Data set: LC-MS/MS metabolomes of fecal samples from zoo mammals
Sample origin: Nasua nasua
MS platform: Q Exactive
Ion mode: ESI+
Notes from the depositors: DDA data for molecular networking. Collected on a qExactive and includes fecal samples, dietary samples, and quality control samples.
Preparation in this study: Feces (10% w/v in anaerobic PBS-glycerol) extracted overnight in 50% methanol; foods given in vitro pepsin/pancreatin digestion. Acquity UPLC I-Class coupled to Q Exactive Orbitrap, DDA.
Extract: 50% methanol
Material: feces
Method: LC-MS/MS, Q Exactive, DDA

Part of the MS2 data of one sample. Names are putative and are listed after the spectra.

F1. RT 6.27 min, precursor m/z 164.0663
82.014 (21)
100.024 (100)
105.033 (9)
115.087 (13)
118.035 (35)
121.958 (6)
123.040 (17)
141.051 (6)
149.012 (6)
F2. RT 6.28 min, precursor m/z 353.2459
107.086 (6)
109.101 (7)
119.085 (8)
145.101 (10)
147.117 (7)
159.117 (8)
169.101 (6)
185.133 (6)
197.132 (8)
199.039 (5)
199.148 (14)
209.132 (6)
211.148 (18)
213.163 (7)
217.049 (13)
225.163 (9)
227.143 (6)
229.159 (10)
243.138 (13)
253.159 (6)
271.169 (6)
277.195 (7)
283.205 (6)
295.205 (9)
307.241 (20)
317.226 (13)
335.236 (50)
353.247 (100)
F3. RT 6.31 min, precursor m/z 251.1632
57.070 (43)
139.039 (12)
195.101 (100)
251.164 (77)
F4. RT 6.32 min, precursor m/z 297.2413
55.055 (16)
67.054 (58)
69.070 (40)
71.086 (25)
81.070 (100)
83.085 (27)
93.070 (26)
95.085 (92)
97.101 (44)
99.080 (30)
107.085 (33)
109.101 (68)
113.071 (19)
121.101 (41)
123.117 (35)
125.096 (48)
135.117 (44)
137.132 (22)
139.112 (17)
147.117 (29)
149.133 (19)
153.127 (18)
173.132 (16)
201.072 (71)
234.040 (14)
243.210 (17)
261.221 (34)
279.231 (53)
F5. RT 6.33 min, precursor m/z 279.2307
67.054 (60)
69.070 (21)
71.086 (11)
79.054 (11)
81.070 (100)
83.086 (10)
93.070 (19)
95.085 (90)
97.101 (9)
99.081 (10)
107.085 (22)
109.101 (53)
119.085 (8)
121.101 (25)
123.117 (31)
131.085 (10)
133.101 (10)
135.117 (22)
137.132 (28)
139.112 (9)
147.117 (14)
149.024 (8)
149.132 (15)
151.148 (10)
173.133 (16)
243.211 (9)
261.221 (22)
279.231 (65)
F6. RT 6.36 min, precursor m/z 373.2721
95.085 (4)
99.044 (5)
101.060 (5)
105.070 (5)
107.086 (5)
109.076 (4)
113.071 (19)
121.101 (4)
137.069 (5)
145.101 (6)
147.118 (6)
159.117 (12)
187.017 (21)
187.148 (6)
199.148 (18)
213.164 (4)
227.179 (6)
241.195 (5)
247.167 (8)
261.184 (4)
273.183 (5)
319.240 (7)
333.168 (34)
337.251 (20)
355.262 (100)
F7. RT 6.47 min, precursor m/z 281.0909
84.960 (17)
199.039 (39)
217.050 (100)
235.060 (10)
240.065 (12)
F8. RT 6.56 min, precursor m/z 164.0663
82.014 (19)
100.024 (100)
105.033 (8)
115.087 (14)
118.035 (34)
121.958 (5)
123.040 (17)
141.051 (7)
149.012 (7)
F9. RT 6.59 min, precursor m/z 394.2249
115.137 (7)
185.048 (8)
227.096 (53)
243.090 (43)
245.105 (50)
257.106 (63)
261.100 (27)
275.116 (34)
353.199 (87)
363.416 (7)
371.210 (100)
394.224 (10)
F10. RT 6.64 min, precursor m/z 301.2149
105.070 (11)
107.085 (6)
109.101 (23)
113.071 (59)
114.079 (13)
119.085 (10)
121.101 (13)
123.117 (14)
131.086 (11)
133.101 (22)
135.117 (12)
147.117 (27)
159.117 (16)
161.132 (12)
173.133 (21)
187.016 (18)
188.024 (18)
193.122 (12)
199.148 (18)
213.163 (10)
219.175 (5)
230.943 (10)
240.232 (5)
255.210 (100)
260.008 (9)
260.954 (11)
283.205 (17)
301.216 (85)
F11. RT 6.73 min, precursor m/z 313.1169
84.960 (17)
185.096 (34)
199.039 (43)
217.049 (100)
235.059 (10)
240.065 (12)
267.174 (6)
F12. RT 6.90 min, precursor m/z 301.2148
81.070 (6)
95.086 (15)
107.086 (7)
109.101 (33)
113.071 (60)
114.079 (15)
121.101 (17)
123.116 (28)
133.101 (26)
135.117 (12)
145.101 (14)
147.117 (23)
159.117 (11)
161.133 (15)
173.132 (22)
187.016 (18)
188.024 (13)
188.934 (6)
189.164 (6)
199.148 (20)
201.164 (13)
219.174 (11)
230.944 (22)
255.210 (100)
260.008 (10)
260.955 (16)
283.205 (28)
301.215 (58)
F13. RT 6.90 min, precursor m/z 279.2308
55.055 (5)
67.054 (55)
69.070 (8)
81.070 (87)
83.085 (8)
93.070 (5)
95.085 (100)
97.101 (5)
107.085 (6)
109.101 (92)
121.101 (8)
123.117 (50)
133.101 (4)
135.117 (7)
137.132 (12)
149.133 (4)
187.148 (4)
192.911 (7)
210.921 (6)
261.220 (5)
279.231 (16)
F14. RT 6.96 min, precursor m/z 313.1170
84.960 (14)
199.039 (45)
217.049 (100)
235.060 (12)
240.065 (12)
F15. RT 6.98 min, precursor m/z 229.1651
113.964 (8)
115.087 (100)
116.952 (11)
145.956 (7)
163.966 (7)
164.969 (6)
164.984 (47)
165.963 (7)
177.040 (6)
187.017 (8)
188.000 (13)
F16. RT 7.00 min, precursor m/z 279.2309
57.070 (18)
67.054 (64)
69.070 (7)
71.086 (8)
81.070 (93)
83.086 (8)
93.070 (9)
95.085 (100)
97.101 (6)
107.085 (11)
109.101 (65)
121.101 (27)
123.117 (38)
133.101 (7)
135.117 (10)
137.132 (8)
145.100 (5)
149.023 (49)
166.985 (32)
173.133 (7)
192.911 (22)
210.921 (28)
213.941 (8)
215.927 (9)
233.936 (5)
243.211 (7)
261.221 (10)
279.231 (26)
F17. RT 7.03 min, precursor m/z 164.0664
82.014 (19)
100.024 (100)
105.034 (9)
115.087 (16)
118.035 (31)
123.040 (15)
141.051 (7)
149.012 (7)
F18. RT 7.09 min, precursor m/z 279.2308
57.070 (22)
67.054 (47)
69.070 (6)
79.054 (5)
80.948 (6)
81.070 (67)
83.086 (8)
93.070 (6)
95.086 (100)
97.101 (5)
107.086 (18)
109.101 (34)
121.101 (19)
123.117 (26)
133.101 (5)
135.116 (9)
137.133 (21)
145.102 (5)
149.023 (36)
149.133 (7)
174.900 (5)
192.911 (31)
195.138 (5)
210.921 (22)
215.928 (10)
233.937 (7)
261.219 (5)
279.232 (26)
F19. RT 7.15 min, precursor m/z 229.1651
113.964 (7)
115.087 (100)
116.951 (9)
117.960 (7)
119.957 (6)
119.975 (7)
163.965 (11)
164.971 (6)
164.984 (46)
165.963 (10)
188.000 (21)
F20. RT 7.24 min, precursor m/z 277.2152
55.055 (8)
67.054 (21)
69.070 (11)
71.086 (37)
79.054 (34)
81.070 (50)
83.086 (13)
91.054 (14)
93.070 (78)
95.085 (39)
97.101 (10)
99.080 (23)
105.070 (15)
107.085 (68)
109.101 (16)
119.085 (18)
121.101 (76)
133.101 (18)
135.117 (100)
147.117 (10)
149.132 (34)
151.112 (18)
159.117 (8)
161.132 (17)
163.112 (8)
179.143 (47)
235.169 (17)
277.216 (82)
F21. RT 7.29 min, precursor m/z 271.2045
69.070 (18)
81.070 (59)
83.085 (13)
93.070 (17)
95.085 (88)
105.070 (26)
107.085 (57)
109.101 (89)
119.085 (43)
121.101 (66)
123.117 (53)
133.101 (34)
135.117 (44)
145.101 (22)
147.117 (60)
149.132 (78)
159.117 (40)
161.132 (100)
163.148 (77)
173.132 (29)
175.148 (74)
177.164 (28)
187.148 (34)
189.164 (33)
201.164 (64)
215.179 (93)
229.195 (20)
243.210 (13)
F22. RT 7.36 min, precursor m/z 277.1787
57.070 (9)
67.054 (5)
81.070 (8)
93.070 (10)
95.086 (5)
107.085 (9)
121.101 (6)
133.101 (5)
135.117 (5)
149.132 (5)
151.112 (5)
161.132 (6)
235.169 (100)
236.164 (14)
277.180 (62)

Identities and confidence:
F1 (164.0663): Not annotated.
F2 (353.2459): Composition C24H33O2+; not identified further. May be an in-source fragment.
Peak assignments: 107.086 C8H11+ | 109.101 C8H13+ | 119.085 C9H11+ | 145.101 C11H13+ | 147.117 C11H15+ | 159.117 C12H15+ | 169.101 C13H13+ | 185.133 C14H17+ | 197.132 C15H17+ | 199.148 C15H19+ | 209.132 C16H17+ | 211.148 C16H19+ | 213.163 C16H21+ | 225.163 C17H21+ | 227.143 C16H19O+ | 229.159 C16H21O+ | 243.138 C16H19O2+ | 253.159 C18H21O+ | 271.169 C18H23O2+ | 277.195 C21H25+ | 283.205 C20H27O+ | 295.205 C21H27O+ | 307.241 C23H31+ | 317.226 C24H29+ | 335.236 C24H31O+ | 353.247 precursor
F3 (251.1632): Composition C15H23O3+; not identified further. Class: Benzene and substituted derivatives. (p = 1.00).
Peak assignments: 57.070 C4H9+ | 139.039 C7H7O3+ | 195.101 C11H15O3+ | 251.164 precursor
F4 (297.2413): Composition C18H33O3+; not identified further. (p = 1.00).
Peak assignments: 55.055 C4H7+ | 67.054 C5H7+ | 69.070 C5H9+ | 71.086 C5H11+ | 81.070 C6H9+ | 83.085 C6H11+ | 93.070 C7H9+ | 95.085 C7H11+ | 97.101 C7H13+ | 99.080 C6H11O+ | 107.085 C8H11+ | 109.101 C8H13+ | 121.101 C9H13+ | 123.117 C9H15+ | 125.096 C8H13O+ | 135.117 C10H15+ | 137.132 C10H17+ | 139.112 C9H15O+ | 147.117 C11H15+ | 149.133 C11H17+ | 153.127 C10H17O+ | 243.210 C18H27+ | 261.221 C18H29O+ | 279.231 C18H31O2+
F5 (279.2307): Composition C18H31O2+; not identified further.
Peak assignments: 67.054 C5H7+ | 69.070 C5H9+ | 71.086 C5H11+ | 79.054 C6H7+ | 81.070 C6H9+ | 83.086 C6H11+ | 93.070 C7H9+ | 95.085 C7H11+ | 97.101 C7H13+ | 99.081 C6H11O+ | 107.085 C8H11+ | 109.101 C8H13+ | 119.085 C9H11+ | 121.101 C9H13+ | 123.117 C9H15+ | 131.085 C10H11+ | 133.101 C10H13+ | 135.117 C10H15+ | 137.132 C10H17+ | 139.112 C9H15O+ | 147.117 C11H15+ | 149.132 C11H17+ | 151.148 C11H19+ | 243.211 C18H27+ | 261.221 C18H29O+ | 279.231 precursor
F6 (373.2721): [M+H-2H2O]+ of C24H40O5: cholic acid, CC(CCC(=O)O)C1CCC2C3C(O)CC4CC(O)CCC4(C)C3CC(O)C12C, or an isomer much like it.
Peak assignments: 95.085 C7H11+ | 99.044 C5H7O2+ | 101.060 C5H9O2+ | 105.070 C8H9+ | 107.086 C8H11+ | 121.101 C9H13+ | 145.101 C11H13+ | 159.117 C12H15+ | 187.148 C14H19+ | 199.148 C15H19+ | 213.164 C16H21+ | 227.179 C17H23+ | 241.195 C18H25+ | 261.184 C17H25O2+ | 337.251 C24H33O+ | 355.262 C24H35O2+
Candidates for C24H40O5 [M+H-2H2O]+, with the chance of each: cholic acid, CC(CCC(=O)O)C1CCC2C3C(O)CC4CC(O)CCC4(C)C3CC(O)C12C: 48% | 1,3,12-Trihydroxycholan-24-oic acid, CC(CCC(=O)O)C1CCC2C3CCC4CC(O)CC(O)C4(C)C3CC(O)C12C: 4% | Cygnocholic acid, CC(CCC(=O)O)C1CC(O)C2C3C(O)CC4CC(O)CCC4(C)C3CCC12C: 4% | CC(CCC(=O)O)C1CC2C3C(O)CC4CC(O)CCC4(C)C3CC(O)C2(C)C1: 3% | 3alpha,12alpha,15alpha-Trihydroxy-5beta-cholan-24-oic Acid, CC(CCC(=O)O)C1CC(O)C2C3CCC4CC(O)CCC4(C)C3CC(O)C12C: 3% | not listed: 38%
F7 (281.0909): No annotation.
F8 (164.0663): No annotation.
F9 (394.2249): Not annotated.
F10 (301.2149): Composition C20H29O2+; not identified further.
Peak assignments: 105.070 C8H9+ | 107.085 C8H11+ | 109.101 C8H13+ | 119.085 C9H11+ | 121.101 C9H13+ | 123.117 C9H15+ | 131.086 C10H11+ | 133.101 C10H13+ | 135.117 C10H15+ | 147.117 C11H15+ | 159.117 C12H15+ | 161.132 C12H17+ | 173.133 C13H17+ | 193.122 C12H17O2+ | 199.148 C15H19+ | 213.163 C16H21+ | 219.175 C15H23O+ | 255.210 C19H27+ | 283.205 C20H27O+ | 301.216 precursor
F11 (313.1169): Formula C17H16N2O4 ([M+H]+), rings plus double bonds: 11. No structure assigned.
Peak assignments: 185.096 C13H13O+ | 199.039 C12H7O3+ | 217.049 C12H9O4+ | 240.065 C14H10NO3+
F12 (301.2148): Composition C20H29O2+; not identified further.
Peak assignments: 81.070 C6H9+ | 95.086 C7H11+ | 107.086 C8H11+ | 109.101 C8H13+ | 121.101 C9H13+ | 123.116 C9H15+ | 133.101 C10H13+ | 135.117 C10H15+ | 145.101 C11H13+ | 147.117 C11H15+ | 159.117 C12H15+ | 161.133 C12H17+ | 173.132 C13H17+ | 189.164 C14H21+ | 199.148 C15H19+ | 201.164 C15H21+ | 219.174 C15H23O+ | 255.210 C19H27+ | 283.205 C20H27O+ | 301.215 precursor
F13 (279.2308): Composition C18H31O2+; not identified further.
Peak assignments: 55.055 C4H7+ | 67.054 C5H7+ | 69.070 C5H9+ | 81.070 C6H9+ | 83.085 C6H11+ | 93.070 C7H9+ | 95.085 C7H11+ | 97.101 C7H13+ | 107.085 C8H11+ | 109.101 C8H13+ | 121.101 C9H13+ | 123.117 C9H15+ | 133.101 C10H13+ | 135.117 C10H15+ | 137.132 C10H17+ | 149.133 C11H17+ | 261.220 C18H29O+ | 279.231 precursor
F14 (313.1170): Level 4: C17H16N2O4 | [M+H]+.
Peak assignments: 199.039 C12H7O3+ | 217.049 C12H9O4+ | 240.065 C14H10NO3+
F15 (229.1651): Composition C10H21N4O2+; not identified further.
Peak assignments: 115.087 C5H11N2O+
F16 (279.2309): Composition C18H31O2+; not identified further.
Peak assignments: 57.070 C4H9+ | 67.054 C5H7+ | 69.070 C5H9+ | 71.086 C5H11+ | 81.070 C6H9+ | 83.086 C6H11+ | 93.070 C7H9+ | 95.085 C7H11+ | 97.101 C7H13+ | 107.085 C8H11+ | 109.101 C8H13+ | 121.101 C9H13+ | 123.117 C9H15+ | 133.101 C10H13+ | 135.117 C10H15+ | 137.132 C10H17+ | 145.100 C11H13+ | 243.211 C18H27+ | 261.221 C18H29O+ | 279.231 precursor
F17 (164.0664): Unassigned.
F18 (279.2308): Composition C18H31O2+; not identified further.
Peak assignments: 57.070 C4H9+ | 67.054 C5H7+ | 69.070 C5H9+ | 79.054 C6H7+ | 81.070 C6H9+ | 83.086 C6H11+ | 93.070 C7H9+ | 95.086 C7H11+ | 97.101 C7H13+ | 107.086 C8H11+ | 109.101 C8H13+ | 121.101 C9H13+ | 123.117 C9H15+ | 133.101 C10H13+ | 135.116 C10H15+ | 137.133 C10H17+ | 145.102 C11H13+ | 149.133 C11H17+ | 195.138 C12H19O2+ | 279.232 precursor
F19 (229.1651): Composition C10H21N4O2+; not identified further. (p = 0.99).
Peak assignments: 115.087 C5H11N2O+
F20 (277.2152): Composition C18H29O2+; not identified further.
Peak assignments: 55.055 C4H7+ | 67.054 C5H7+ | 69.070 C5H9+ | 71.086 C5H11+ | 79.054 C6H7+ | 81.070 C6H9+ | 83.086 C6H11+ | 91.054 C7H7+ | 93.070 C7H9+ | 95.085 C7H11+ | 97.101 C7H13+ | 99.080 C6H11O+ | 105.070 C8H9+ | 107.085 C8H11+ | 109.101 C8H13+ | 119.085 C9H11+ | 121.101 C9H13+ | 133.101 C10H13+ | 135.117 C10H15+ | 147.117 C11H15+ | 149.132 C11H17+ | 151.112 C10H15O+ | 159.117 C12H15+ | 161.132 C12H17+ | 163.112 C11H15O+ | 179.143 C12H19O+ | 235.169 C15H23O2+ | 277.216 precursor
F21 (271.2045): Composition C19H27O+; not identified further. (p = 1.00).
Peak assignments: 69.070 C5H9+ | 81.070 C6H9+ | 83.085 C6H11+ | 93.070 C7H9+ | 95.085 C7H11+ | 105.070 C8H9+ | 107.085 C8H11+ | 109.101 C8H13+ | 119.085 C9H11+ | 121.101 C9H13+ | 123.117 C9H15+ | 133.101 C10H13+ | 135.117 C10H15+ | 145.101 C11H13+ | 147.117 C11H15+ | 149.132 C11H17+ | 159.117 C12H15+ | 161.132 C12H17+ | 163.148 C12H19+ | 173.132 C13H17+ | 175.148 C13H19+ | 177.164 C13H21+ | 187.148 C14H19+ | 189.164 C14H21+ | 201.164 C15H21+ | 215.179 C16H23+ | 229.195 C17H25+ | 243.210 C18H27+
F22 (277.1787): Composition C17H25O3+; not identified further.
Peak assignments: 57.070 C4H9+ | 67.054 C5H7+ | 81.070 C6H9+ | 93.070 C7H9+ | 95.086 C7H11+ | 107.085 C8H11+ | 121.101 C9H13+ | 133.101 C10H13+ | 135.117 C10H15+ | 149.132 C11H17+ | 151.112 C10H15O+ | 161.132 C12H17+ | 235.169 C15H23O2+ | 277.180 precursor
